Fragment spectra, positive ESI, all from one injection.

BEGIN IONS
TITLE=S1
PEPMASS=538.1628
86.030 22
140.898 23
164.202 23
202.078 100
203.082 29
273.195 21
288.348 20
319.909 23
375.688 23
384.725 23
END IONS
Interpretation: No confident match or formula. RT = 45 s Collision energy 23.

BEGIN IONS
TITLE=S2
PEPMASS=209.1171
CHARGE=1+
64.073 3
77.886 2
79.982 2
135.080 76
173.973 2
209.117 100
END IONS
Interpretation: The ion is C12H17O3+. RT = 38 s Collision energy 23.
Peak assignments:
  135.080: C9H11O+ (loss of C3H6O2)
  209.117: precursor

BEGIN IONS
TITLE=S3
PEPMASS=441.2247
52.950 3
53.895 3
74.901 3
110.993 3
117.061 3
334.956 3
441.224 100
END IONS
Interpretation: Unknown. RT = 27 s Collision energy 23.

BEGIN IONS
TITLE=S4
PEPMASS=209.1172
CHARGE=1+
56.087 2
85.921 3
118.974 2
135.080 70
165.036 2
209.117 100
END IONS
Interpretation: The ion is C12H17O3+. RT = 4 s Collision energy 23.
Peak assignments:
  135.080: C9H11O+ (loss of C3H6O2)
  209.117: precursor

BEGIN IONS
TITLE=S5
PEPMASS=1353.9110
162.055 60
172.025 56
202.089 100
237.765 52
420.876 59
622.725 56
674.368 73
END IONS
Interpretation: No annotation. RT = 12 s Collision energy 23.

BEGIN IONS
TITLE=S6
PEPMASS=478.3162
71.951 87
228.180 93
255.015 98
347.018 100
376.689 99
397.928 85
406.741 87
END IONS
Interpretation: Unassigned. RT = 50 s Collision energy 23.

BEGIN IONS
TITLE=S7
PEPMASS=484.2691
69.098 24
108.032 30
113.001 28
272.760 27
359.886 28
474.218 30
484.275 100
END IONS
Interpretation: No annotation. RT = 38 s Collision energy 23.

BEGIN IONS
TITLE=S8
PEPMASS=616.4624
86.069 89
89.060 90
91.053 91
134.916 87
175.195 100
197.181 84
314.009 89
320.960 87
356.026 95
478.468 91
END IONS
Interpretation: Unassigned. RT = 28 s Collision energy 23.

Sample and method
Organism: Homo sapiens
Acquired on: Thermo Orbitrap Exploris 240
Sample: strain: HFF-hTERT fibroblasts; time: 48 hours post infection; treatment: HCMV infection (TB40/E-GFP); material: cultured fibroblast cells; sample source: Primary human fibroblast cells (HFF); chromatography: Reversed phase; Phenomenex Kinetex C18 (100 x 2.1mm,2.6um)
Data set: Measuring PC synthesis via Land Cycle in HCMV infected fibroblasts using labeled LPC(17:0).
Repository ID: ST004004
